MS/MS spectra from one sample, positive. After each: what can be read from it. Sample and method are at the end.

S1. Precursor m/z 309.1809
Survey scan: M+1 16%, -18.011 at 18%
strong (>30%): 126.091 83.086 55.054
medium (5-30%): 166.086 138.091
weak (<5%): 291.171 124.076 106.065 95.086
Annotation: Ion C16H25N2O4+; neutral C16H24N2O4, RDBE 6; structure open. Eluted at 390 s. Energy setting: 40.
Fragment ions: m/z 166.086 C9H12NO2+ | m/z 138.091 C8H12NO+ | m/z 126.091 C7H12NO+ | m/z 83.086 C6H11+ | m/z 55.054 C4H7+

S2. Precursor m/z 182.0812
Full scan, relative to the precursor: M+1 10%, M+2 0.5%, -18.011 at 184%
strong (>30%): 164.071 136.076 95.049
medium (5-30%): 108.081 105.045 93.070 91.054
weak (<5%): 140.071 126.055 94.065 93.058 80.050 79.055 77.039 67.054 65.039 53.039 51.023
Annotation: Level 3: related to the [M+H]+ ion of p-coumaric acid, O=C(O)C=Cc1ccc(O)cc1, with +H3N (+17.0265 Da). 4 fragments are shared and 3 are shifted. Ion formula C9H12NO3+. The formula is firmer than the structure. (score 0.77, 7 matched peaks). Eluted at 392 s. Energy setting: 40.
Fragment ions: m/z 164.071 C9H10NO2+ loss of H2O | m/z 140.071 C7H10NO2+ loss of C2H2O | m/z 136.076 C8H10NO+ loss of CH2O2 | m/z 108.081 C7H10N+ loss of C2H2O3 | m/z 95.049 C6H7O+ loss of C3H5NO2 | m/z 91.054 C7H7+ loss of C2H5NO3 | m/z 65.039 C5H5+

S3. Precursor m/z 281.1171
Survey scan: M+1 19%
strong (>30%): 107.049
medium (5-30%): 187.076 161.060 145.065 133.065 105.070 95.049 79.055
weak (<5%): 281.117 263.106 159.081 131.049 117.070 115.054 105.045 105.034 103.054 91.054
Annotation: The ion is C18H17O3+. Eluted at 394 s. Energy setting: 40.
Fragment ions: m/z 281.117 precursor | m/z 187.076 C12H11O2+ loss of C6H6O | m/z 161.060 C10H9O2+ | m/z 145.065 C10H9O+ | m/z 133.065 C9H9O+ | m/z 107.049 C7H7O+ | m/z 105.070 C8H9+ | m/z 95.049 C6H7O+ | m/z 79.055 C6H7+

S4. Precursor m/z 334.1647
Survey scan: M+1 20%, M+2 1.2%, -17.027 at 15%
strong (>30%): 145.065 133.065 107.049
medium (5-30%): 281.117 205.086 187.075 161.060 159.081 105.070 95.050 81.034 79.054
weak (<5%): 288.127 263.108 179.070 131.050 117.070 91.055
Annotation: Likely formula C18H20O5 ([M+NH4]+, ion C18H24NO5+). Eluted at 394 s. Energy setting: 40.
Fragment ions: m/z 281.117 C18H17O3+ loss of 2 H2O + NH3 | m/z 205.086 C12H13O3+ | m/z 187.075 C12H11O2+ | m/z 161.060 C10H9O2+ | m/z 159.081 C11H11O+ | m/z 145.065 C10H9O+ | m/z 133.065 C9H9O+ | m/z 107.049 C7H7O+ | m/z 105.070 C8H9+ | m/z 95.050 C6H7O+ | m/z 81.034 C5H5O+ | m/z 79.054 C6H7+

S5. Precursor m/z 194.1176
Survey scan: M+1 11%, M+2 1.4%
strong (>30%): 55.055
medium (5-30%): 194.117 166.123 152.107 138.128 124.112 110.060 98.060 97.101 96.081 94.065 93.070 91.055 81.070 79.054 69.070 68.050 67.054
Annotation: The ion is C11H16NO2+. Eluted at 401 s. Energy setting: 40.
Fragment ions: m/z 194.117 precursor | m/z 166.123 C10H16NO+ loss of CO | m/z 152.107 C9H14NO+ loss of C2H2O | m/z 138.128 C9H16N+ loss of C2O2 | m/z 124.112 C8H14N+ loss of C3H2O2 | m/z 110.060 C6H8NO+ loss of C5H8O | m/z 98.060 C5H8NO+ loss of C6H8O | m/z 97.101 C7H13+ loss of C4H3NO2 | m/z 96.081 C6H10N+ loss of C5H6O2 | m/z 94.065 C6H8N+ | m/z 93.070 C7H9+ | m/z 91.055 C7H7+ | m/z 81.070 C6H9+ | m/z 79.054 C6H7+ | m/z 69.070 C5H9+ | m/z 68.050 C4H6N+ | m/z 67.054 C5H7+ | m/z 55.055 C4H7+

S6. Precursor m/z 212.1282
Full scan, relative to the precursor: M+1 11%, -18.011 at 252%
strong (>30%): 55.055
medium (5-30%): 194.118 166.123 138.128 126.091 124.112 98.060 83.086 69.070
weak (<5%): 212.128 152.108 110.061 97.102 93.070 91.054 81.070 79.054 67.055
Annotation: The ion is C11H18NO3+. Eluted at 406 s. Energy setting: 40.
Fragment ions: m/z 212.128 precursor | m/z 194.118 C11H16NO2+ loss of H2O | m/z 166.123 C10H16NO+ loss of CH2O2 | m/z 138.128 C9H16N+ loss of C2H2O3 | m/z 126.091 C7H12NO+ loss of C4H6O2 | m/z 124.112 C8H14N+ loss of C3H4O3 | m/z 98.060 C5H8NO+ | m/z 97.102 C7H13+ | m/z 93.070 C7H9+ | m/z 83.086 C6H11+ | m/z 81.070 C6H9+ | m/z 69.070 C5H9+ | m/z 55.055 C4H7+

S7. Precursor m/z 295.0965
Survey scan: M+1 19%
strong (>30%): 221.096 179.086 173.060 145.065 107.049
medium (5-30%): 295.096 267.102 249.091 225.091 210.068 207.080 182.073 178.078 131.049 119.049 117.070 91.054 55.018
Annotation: The ion is C18H15O4+. Eluted at 412 s. Energy setting: 40.
Fragment ions: m/z 295.096 precursor | m/z 267.102 C17H15O3+ loss of CO | m/z 225.091 C15H13O2+ loss of C3H2O2 | m/z 221.096 C16H13O+ loss of C2H2O3 | m/z 210.068 C14H10O2+• | m/z 207.080 C15H11O+ loss of C3H4O3 | m/z 182.073 C13H10O+• | m/z 179.086 C14H11+ | m/z 178.078 C14H10+• | m/z 173.060 C11H9O2+ | m/z 145.065 C10H9O+ | m/z 131.049 C9H7O+ | m/z 119.049 C8H7O+ | m/z 117.070 C9H9+ | m/z 107.049 C7H7O+ | m/z 91.054 C7H7+ | m/z 55.018 C3H3O+

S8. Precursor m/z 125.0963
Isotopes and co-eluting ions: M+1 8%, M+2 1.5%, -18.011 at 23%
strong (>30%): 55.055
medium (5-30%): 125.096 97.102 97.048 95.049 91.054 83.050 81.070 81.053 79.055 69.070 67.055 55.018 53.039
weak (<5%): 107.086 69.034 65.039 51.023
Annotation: Likely formula C8H12O ([M+H]+, ion C8H13O+). Eluted at 412 s. Energy setting: 40.
Fragment ions: m/z 125.096 precursor | m/z 107.086 C8H11+ loss of H2O | m/z 97.102 C7H13+ loss of CO | m/z 95.049 C6H7O+ loss of C2H6 | m/z 91.054 C7H7+ loss of CH6O | m/z 83.050 C5H7O+ loss of C3H6 | m/z 81.070 C6H9+ loss of C2H4O | m/z 79.055 C6H7+ loss of C2H6O | m/z 69.070 C5H9+ loss of C3H4O | m/z 67.055 C5H7+ loss of C3H6O | m/z 55.055 C4H7+ loss of C4H6O | m/z 55.018 C3H3O+ loss of C5H10 | m/z 53.039 C4H5+ loss of C4H8O

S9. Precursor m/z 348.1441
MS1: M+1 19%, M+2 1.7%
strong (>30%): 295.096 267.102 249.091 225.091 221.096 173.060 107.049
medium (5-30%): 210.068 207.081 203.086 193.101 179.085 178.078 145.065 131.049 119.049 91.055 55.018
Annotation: Likely formula C18H18O6 ([M+NH4]+, ion C18H22NO6+). Eluted at 412 s. Energy setting: 40.
Fragment ions: m/z 295.096 C18H15O4+ loss of 2 H2O + NH3 | m/z 267.102 C17H15O3+ loss of CH7NO3 | m/z 249.091 C17H13O2+ loss of CH9NO4 | m/z 225.091 C15H13O2+ | m/z 221.096 C16H13O+ | m/z 210.068 C14H10O2+• | m/z 207.081 C15H11O+ | m/z 203.086 C16H11+ | m/z 193.101 C15H13+ | m/z 179.085 C14H11+ | m/z 178.078 C14H10+• | m/z 173.060 C11H9O2+ | m/z 145.065 C10H9O+ | m/z 131.049 C9H7O+ | m/z 119.049 C8H7O+ | m/z 107.049 C7H7O+ | m/z 91.055 C7H7+ | m/z 55.018 C3H3O+
Structure candidates for C18H18O6 [M+NH4]+, most likely first: 2,2-bis[(2-hydroxyphenyl)methyl]butanedioic acid, O=C(O)CC(Cc1ccccc1O)(Cc1ccccc1O)C(=O)O: 0.14 | 2,2-bis(2-hydroxyphenyl)hexanedioic acid, O=C(O)CCCC(C(=O)O)(c1ccccc1O)c1ccccc1O: 0.06 | 2,2-bis(3-hydroxyphenyl)hexanedioic acid, O=C(O)CCCC(C(=O)O)(c1cccc(O)c1)c1cccc(O)c1: 0.06 | not listed: 0.74

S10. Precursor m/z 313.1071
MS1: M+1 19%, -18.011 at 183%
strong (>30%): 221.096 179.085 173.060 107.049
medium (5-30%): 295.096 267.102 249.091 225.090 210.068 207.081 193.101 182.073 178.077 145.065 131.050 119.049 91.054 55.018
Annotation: Likely formula C18H16O5 ([M+H]+, ion C18H17O5+). Eluted at 413 s. Energy setting: 40.
Fragment ions: m/z 295.096 C18H15O4+ loss of H2O | m/z 267.102 C17H15O3+ loss of CH2O2 | m/z 249.091 C17H13O2+ loss of CH2O2 + H2O | m/z 221.096 C16H13O+ loss of C2H4O4 | m/z 210.068 C14H10O2+• | m/z 207.081 C15H11O+ | m/z 193.101 C15H13+ | m/z 182.073 C13H10O+• | m/z 179.085 C14H11+ | m/z 173.060 C11H9O2+ | m/z 145.065 C10H9O+ | m/z 131.050 C9H7O+ | m/z 119.049 C8H7O+ | m/z 107.049 C7H7O+ | m/z 91.054 C7H7+ | m/z 55.018 C3H3O+

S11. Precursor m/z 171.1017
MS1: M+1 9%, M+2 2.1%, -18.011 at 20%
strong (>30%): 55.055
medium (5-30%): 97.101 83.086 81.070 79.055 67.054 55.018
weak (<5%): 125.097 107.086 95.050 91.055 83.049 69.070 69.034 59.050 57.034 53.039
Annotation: The ion is C9H15O3+. Eluted at 413 s. Energy setting: 40.
Fragment ions: m/z 97.101 C7H13+ loss of C2H2O3 | m/z 83.086 C6H11+ loss of C3H4O3 | m/z 81.070 C6H9+ loss of C3H6O3 | m/z 79.055 C6H7+ loss of C3H8O3 | m/z 69.070 C5H9+ | m/z 67.054 C5H7+ | m/z 55.055 C4H7+ | m/z 55.018 C3H3O+

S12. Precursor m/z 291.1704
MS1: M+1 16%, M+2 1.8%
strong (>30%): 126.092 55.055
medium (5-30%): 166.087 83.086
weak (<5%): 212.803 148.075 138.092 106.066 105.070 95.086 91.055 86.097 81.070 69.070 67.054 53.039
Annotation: Best ion formula, uncertain: C16H23N2O3+. Eluted at 419 s. Energy setting: 40.
Fragment ions: m/z 166.087 C9H12NO2+ | m/z 138.092 C8H12NO+ | m/z 126.092 C7H12NO+ | m/z 83.086 C6H11+ | m/z 55.055 C4H7+

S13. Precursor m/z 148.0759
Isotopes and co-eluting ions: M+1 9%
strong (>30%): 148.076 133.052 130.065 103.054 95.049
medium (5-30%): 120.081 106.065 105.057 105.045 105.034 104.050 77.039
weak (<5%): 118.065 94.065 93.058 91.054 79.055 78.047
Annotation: Likely formula C9H9NO ([M+H]+, ion C9H10NO+). Eluted at 421 s. Energy setting: 40.
Fragment ions: m/z 148.076 precursor | m/z 133.052 C8H7NO+• | m/z 130.065 C9H8N+ loss of H2O | m/z 120.081 C8H10N+ loss of CO | m/z 118.065 C8H8N+ loss of CH2O | m/z 106.065 C7H8N+ loss of C2H2O | m/z 105.057 C7H7N+• | m/z 105.034 C7H5O+ loss of C2H5N | m/z 104.050 C7H6N+ loss of C2H4O | m/z 103.054 C8H7+ loss of CH3NO | m/z 95.049 C6H7O+ loss of C3H3N | m/z 94.065 C6H8N+ loss of C3H2O | m/z 91.054 C7H7+ loss of C2H3NO | m/z 79.055 C6H7+ loss of C3H3NO | m/z 77.039 C6H5+ loss of C3H5NO
Structure candidates for C9H9NO [M+H]+, most likely first: 3-methyl-2-oxindole, CC1C(O)=Nc2ccccc21: 0.13 | 2-methyl-1H-indol-3-ol, Cc1[nH]c2ccccc2c1O: 0.07 | 6b-methyl-1a,2-dihydrooxireno[2,3-b]indole, CC12OC1Nc1ccccc12: 0.04 | not listed: 0.76

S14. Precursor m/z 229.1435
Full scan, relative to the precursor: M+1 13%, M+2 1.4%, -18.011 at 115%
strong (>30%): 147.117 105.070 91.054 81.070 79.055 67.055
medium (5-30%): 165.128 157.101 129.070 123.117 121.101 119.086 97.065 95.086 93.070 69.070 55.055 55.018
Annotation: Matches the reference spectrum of FA 12:2;O2: C12H20O4, ion [M+H]+. Only the carbons, unsaturation and extra oxygens of the chain are known. Eluted at 426 s. Energy setting: 40.
Fragment ions: m/z 165.128 C11H17O+ loss of CH2O2 + H2O | m/z 157.101 C12H13+ loss of H8O4 | m/z 147.117 C11H15+ loss of CH6O4 | m/z 129.070 C10H9+ | m/z 123.117 C9H15+ | m/z 121.101 C9H13+ | m/z 119.086 C9H11+ | m/z 105.070 C8H9+ | m/z 97.065 C6H9O+ | m/z 95.086 C7H11+ | m/z 93.070 C7H9+ | m/z 91.054 C7H7+ | m/z 81.070 C6H9+ | m/z 79.055 C6H7+ | m/z 69.070 C5H9+ | m/z 67.055 C5H7+ | m/z 55.055 C4H7+ | m/z 55.018 C3H3O+

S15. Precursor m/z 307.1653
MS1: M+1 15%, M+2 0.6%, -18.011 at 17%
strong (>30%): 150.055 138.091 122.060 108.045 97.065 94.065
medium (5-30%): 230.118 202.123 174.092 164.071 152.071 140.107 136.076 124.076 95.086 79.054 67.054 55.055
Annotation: Likely formula C16H22N2O4 ([M+H]+, ion C16H23N2O4+). Eluted at 454 s. Energy setting: 40.
Fragment ions: m/z 230.118 C14H16NO2+ loss of C2H7NO2 | m/z 202.123 C13H16NO+ | m/z 174.092 C11H12NO+ | m/z 164.071 C9H10NO2+ | m/z 152.071 C8H10NO2+ | m/z 150.055 C8H8NO2+ | m/z 140.107 C8H14NO+ | m/z 138.091 C8H12NO+ | m/z 136.076 C8H10NO+ | m/z 124.076 C7H10NO+ | m/z 122.060 C7H8NO+ | m/z 108.045 C6H6NO+ | m/z 97.065 C6H9O+ | m/z 95.086 C7H11+ | m/z 94.065 C6H8N+ | m/z 79.054 C6H7+ | m/z 67.054 C5H7+ | m/z 55.055 C4H7+

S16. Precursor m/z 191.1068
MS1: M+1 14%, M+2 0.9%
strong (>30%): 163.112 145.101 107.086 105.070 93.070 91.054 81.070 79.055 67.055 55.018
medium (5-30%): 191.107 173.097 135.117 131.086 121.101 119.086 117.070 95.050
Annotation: The ion is C12H15O2+. Eluted at 455 s. Energy setting: 40.
Fragment ions: m/z 191.107 precursor | m/z 173.097 C12H13O+ loss of H2O | m/z 163.112 C11H15O+ loss of CO | m/z 145.101 C11H13+ loss of CH2O2 | m/z 135.117 C10H15+ loss of C2O2 | m/z 131.086 C10H11+ loss of C2H4O2 | m/z 121.101 C9H13+ loss of C3H2O2 | m/z 119.086 C9H11+ loss of C3H4O2 | m/z 117.070 C9H9+ loss of C3H6O2 | m/z 107.086 C8H11+ loss of C4H4O2 | m/z 105.070 C8H9+ loss of C4H6O2 | m/z 95.050 C6H7O+ loss of C6H8O | m/z 93.070 C7H9+ loss of C5H6O2 | m/z 91.054 C7H7+ | m/z 81.070 C6H9+ | m/z 79.055 C6H7+ | m/z 67.055 C5H7+ | m/z 55.018 C3H3O+

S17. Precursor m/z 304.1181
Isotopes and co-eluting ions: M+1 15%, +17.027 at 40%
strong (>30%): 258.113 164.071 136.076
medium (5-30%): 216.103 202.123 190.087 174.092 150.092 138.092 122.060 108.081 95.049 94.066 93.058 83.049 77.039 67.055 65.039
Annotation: Best ion formula, uncertain: C16H18NO5+. Eluted at 459 s. Energy setting: 40.
Fragment ions: m/z 258.113 C15H16NO3+ loss of CH2O2 | m/z 216.103 C13H14NO2+ loss of C3H4O3 | m/z 202.123 C13H16NO+ | m/z 190.087 C11H12NO2+ | m/z 174.092 C11H12NO+ | m/z 164.071 C9H10NO2+ | m/z 150.092 C9H12NO+ | m/z 138.092 C8H12NO+ | m/z 136.076 C8H10NO+ | m/z 122.060 C7H8NO+ | m/z 108.081 C7H10N+ | m/z 95.049 C6H7O+ | m/z 94.066 C6H8N+ | m/z 93.058 C6H7N+• | m/z 83.049 C5H7O+ | m/z 77.039 C6H5+ | m/z 67.055 C5H7+ | m/z 65.039 C5H5+

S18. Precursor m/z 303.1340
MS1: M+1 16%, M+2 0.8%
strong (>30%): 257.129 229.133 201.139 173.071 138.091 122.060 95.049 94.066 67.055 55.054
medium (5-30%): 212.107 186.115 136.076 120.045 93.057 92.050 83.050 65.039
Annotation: Likely formula C16H18N2O4 ([M+H]+, ion C16H19N2O4+). Eluted at 464 s. Energy setting: 40.
Fragment ions: m/z 257.129 C15H17N2O2+ loss of CH2O2 | m/z 229.133 C14H17N2O+ loss of C2H2O3 | m/z 212.107 C14H14NO+ loss of C2H5NO3 | m/z 201.139 C13H17N2+ | m/z 186.115 C12H14N2+• | m/z 173.071 C10H9N2O+ | m/z 138.091 C8H12NO+ | m/z 136.076 C8H10NO+ | m/z 122.060 C7H8NO+ | m/z 120.045 C7H6NO+ | m/z 95.049 C6H7O+ | m/z 94.066 C6H8N+ | m/z 93.057 C6H7N+• | m/z 92.050 C6H6N+ | m/z 83.050 C5H7O+ | m/z 67.055 C5H7+ | m/z 65.039 C5H5+ | m/z 55.054 C4H7+

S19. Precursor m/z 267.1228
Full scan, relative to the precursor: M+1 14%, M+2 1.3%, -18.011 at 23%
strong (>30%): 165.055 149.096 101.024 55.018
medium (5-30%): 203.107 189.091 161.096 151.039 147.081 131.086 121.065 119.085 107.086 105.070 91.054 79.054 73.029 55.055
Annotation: Best ion formula, uncertain: C14H19O5+. Eluted at 464 s. Energy setting: 40.
Fragment ions: m/z 203.107 C13H15O2+ loss of CH2O2 + H2O | m/z 189.091 C12H13O2+ loss of C2H6O3 | m/z 165.055 C9H9O3+ | m/z 161.096 C11H13O+ | m/z 151.039 C8H7O3+ | m/z 149.096 C10H13O+ | m/z 147.081 C10H11O+ | m/z 131.086 C10H11+ | m/z 121.065 C8H9O+ | m/z 119.085 C9H11+ | m/z 107.086 C8H11+ | m/z 105.070 C8H9+ | m/z 101.024 C4H5O3+ | m/z 91.054 C7H7+ | m/z 79.054 C6H7+ | m/z 73.029 C3H5O2+ | m/z 55.055 C4H7+ | m/z 55.018 C3H3O+

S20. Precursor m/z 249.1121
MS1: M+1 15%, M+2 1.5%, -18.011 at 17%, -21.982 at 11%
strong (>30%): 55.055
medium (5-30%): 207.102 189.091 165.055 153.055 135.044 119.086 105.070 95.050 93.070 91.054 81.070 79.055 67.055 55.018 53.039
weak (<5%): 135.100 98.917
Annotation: Best ion formula, uncertain: C14H17O4+. Eluted at 468 s. Energy setting: 40.
Fragment ions: m/z 207.102 C12H15O3+ loss of C2H2O | m/z 189.091 C12H13O2+ loss of C2H4O2 | m/z 165.055 C9H9O3+ loss of C5H8O | m/z 153.055 C8H9O3+ loss of C6H8O | m/z 135.044 C8H7O2+ | m/z 119.086 C9H11+ | m/z 105.070 C8H9+ | m/z 95.050 C6H7O+ | m/z 93.070 C7H9+ | m/z 91.054 C7H7+ | m/z 81.070 C6H9+ | m/z 79.055 C6H7+ | m/z 67.055 C5H7+ | m/z 55.055 C4H7+ | m/z 55.018 C3H3O+ | m/z 53.039 C4H5+

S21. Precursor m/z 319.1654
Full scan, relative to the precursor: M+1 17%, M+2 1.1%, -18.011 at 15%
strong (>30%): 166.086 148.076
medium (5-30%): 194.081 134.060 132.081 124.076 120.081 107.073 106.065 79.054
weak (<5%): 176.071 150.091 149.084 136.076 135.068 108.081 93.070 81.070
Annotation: Likely formula C17H22N2O4 ([M+H]+, ion C17H23N2O4+). Eluted at 472 s. Energy setting: 40.
Fragment ions: m/z 194.081 C10H12NO3+ | m/z 166.086 C9H12NO2+ | m/z 148.076 C9H10NO+ | m/z 136.076 C8H10NO+ | m/z 134.060 C8H8NO+ | m/z 132.081 C9H10N+ | m/z 124.076 C7H10NO+ | m/z 120.081 C8H10N+ | m/z 106.065 C7H8N+ | m/z 93.070 C7H9+ | m/z 79.054 C6H7+

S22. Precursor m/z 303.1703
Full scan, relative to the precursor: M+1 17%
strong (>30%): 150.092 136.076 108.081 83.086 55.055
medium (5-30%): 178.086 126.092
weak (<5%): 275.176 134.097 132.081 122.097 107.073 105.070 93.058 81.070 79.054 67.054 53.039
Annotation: The ion is C17H23N2O3+. Eluted at 480 s. Energy setting: 40.
Fragment ions: m/z 178.086 C10H12NO2+ | m/z 150.092 C9H12NO+ | m/z 136.076 C8H10NO+ | m/z 134.097 C9H12N+ | m/z 126.092 C7H12NO+ | m/z 108.081 C7H10N+ | m/z 83.086 C6H11+ | m/z 55.055 C4H7+

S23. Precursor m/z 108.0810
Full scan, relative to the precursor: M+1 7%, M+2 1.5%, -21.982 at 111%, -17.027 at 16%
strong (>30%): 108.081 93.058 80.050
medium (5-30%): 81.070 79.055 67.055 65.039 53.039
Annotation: The ion is C7H10N+. May be an in-source fragment of S22. Eluted at 481 s. Energy setting: 40.
Fragment ions: m/z 108.081 precursor | m/z 93.058 C6H7N+• | m/z 81.070 C6H9+ loss of HCN | m/z 80.050 C5H6N+ loss of C2H4 | m/z 79.055 C6H7+ loss of CH3N | m/z 67.055 C5H7+ loss of C2H3N | m/z 65.039 C5H5+ loss of C2H5N | m/z 53.039 C4H5+ loss of C3H5N

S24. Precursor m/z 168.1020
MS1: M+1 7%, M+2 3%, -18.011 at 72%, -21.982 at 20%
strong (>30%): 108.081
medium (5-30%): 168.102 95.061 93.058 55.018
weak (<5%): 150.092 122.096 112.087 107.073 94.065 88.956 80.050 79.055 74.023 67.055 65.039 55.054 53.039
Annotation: The ion is C9H14NO2+. Eluted at 482 s. Energy setting: 40.
Fragment ions: m/z 168.102 precursor | m/z 150.092 C9H12NO+ loss of H2O | m/z 108.081 C7H10N+ loss of C2H4O2 | m/z 94.065 C6H8N+ loss of C3H6O2 | m/z 67.055 C5H7+ | m/z 55.018 C3H3O+

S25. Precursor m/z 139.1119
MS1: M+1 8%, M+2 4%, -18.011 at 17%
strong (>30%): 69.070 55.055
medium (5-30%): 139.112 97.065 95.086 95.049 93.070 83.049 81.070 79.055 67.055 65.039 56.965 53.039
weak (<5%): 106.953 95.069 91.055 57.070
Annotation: The ion is C9H15O+. Eluted at 485 s. Energy setting: 40.
Fragment ions: m/z 139.112 precursor | m/z 97.065 C6H9O+ loss of C3H6 | m/z 95.086 C7H11+ loss of C2H4O | m/z 95.049 C6H7O+ loss of C3H8 | m/z 93.070 C7H9+ loss of C2H6O | m/z 91.055 C7H7+ loss of C2H8O | m/z 83.049 C5H7O+ loss of C4H8 | m/z 81.070 C6H9+ loss of C3H6O | m/z 79.055 C6H7+ loss of C3H8O | m/z 69.070 C5H9+ loss of C4H6O | m/z 67.055 C5H7+ loss of C4H8O | m/z 65.039 C5H5+ loss of C4H10O | m/z 55.055 C4H7+ loss of C5H8O | m/z 53.039 C4H5+ loss of C5H10O

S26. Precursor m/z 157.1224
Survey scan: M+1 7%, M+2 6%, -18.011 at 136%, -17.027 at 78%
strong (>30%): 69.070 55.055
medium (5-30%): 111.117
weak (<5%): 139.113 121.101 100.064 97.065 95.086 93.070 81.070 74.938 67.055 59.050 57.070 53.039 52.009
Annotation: Likely formula C9H16O2 ([M+H]+, ion C9H17O2+). Eluted at 485 s. Energy setting: 40.
Fragment ions: m/z 111.117 C8H15+ loss of CH2O2 | m/z 69.070 C5H9+ loss of C4H8O2 | m/z 55.055 C4H7+
Structure candidates for C9H16O2 [M+H]+, most likely first: Delta-nonalactone, CCCCC1CCCC(=O)O1: 0.05 | 5-butan-2-yl-3-methyloxolan-2-one, CCC(C)C1CC(C)C(=O)O1: 0.04 | 3-methyl-6-propyloxan-2-one, CCCC1CCC(C)C(=O)O1: 0.04 | 7-ethyl-3-methyloxepan-2-one, CCC1CCCC(C)C(=O)O1: 0.04 | not listed: 0.83

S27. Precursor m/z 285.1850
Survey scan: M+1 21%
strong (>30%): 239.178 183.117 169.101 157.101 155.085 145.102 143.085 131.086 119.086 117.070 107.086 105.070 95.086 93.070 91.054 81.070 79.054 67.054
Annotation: The ion is C19H25O2+. Eluted at 497 s. Energy setting: 40.
Fragment ions: m/z 183.117 C14H15+ | m/z 169.101 C13H13+ | m/z 157.101 C12H13+ | m/z 155.085 C12H11+ | m/z 145.102 C11H13+ | m/z 143.085 C11H11+ | m/z 131.086 C10H11+ | m/z 119.086 C9H11+ | m/z 117.070 C9H9+ | m/z 107.086 C8H11+ | m/z 105.070 C8H9+ | m/z 95.086 C7H11+ | m/z 93.070 C7H9+ | m/z 91.054 C7H7+ | m/z 81.070 C6H9+ | m/z 79.054 C6H7+ | m/z 67.054 C5H7+

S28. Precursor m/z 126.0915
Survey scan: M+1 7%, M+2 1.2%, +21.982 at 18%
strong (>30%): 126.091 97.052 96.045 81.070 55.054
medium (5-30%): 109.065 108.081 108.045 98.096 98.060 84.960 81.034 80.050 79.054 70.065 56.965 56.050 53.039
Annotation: The ion is C7H12NO+. Eluted at 499 s. Energy setting: 40.
Fragment ions: m/z 126.091 precursor | m/z 109.065 C7H9O+ loss of NH3 | m/z 108.081 C7H10N+ loss of H2O | m/z 98.096 C6H12N+ loss of CO | m/z 98.060 C5H8NO+ loss of C2H4 | m/z 96.045 C5H6NO+ loss of C2H6 | m/z 81.070 C6H9+ loss of CH3NO | m/z 81.034 C5H5O+ loss of C2H7N | m/z 80.050 C5H6N+ loss of C2H6O | m/z 79.054 C6H7+ loss of CH5NO | m/z 70.065 C4H8N+ loss of C3H4O | m/z 56.050 C3H6N+ loss of C4H6O | m/z 55.054 C4H7+ loss of C3H5NO | m/z 53.039 C4H5+ loss of C3H7NO

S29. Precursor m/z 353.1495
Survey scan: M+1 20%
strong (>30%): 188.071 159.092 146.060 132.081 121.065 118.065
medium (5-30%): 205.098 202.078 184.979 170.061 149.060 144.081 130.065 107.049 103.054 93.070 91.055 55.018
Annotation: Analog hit: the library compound | O=C(CCc1ccccc1)NC(Cc1c[nH]c2ccccc12)C(=O)O | [M+H]+ | delta +15.9949 | +O. (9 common, 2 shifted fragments) Ion C20H21N2O4+, neutral C20H20N2O4. Reads as an extra oxygen (hydroxylated or oxidized form). The link is tentative. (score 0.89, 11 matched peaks). Eluted at 514 s. Energy setting: 40.
Fragment ions: m/z 205.098 C11H13N2O2+ | m/z 188.071 C11H10NO2+ | m/z 170.061 C11H8NO+ | m/z 159.092 C10H11N2+ | m/z 149.060 C9H9O2+ | m/z 146.060 C9H8NO+ | m/z 144.081 C10H10N+ | m/z 132.081 C9H10N+ | m/z 130.065 C9H8N+ | m/z 121.065 C8H9O+ | m/z 118.065 C8H8N+ | m/z 107.049 C7H7O+ | m/z 103.054 C8H7+ | m/z 91.055 C7H7+

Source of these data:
Sample origin: Homo sapiens
Instrument: Thermo Fusion Tribrid Orbitrap
Study design: Untargeted metabolomics of human feces was used to find candidate activators of the aryl hydrocarbon receptor produced by gut microbiota. Feces came from people at risk for cardiovascular disease in a crossover feeding trial with defined diets.
Sample metadata: extract: 80% methanol with 0.1% formic acid; material: feces; chromatography: Reversed phase; BEH C18 column (2.1 × 100 mm, 1.7 µm particle size; ); treatment: defined diet
Project: Global profiling for human feces
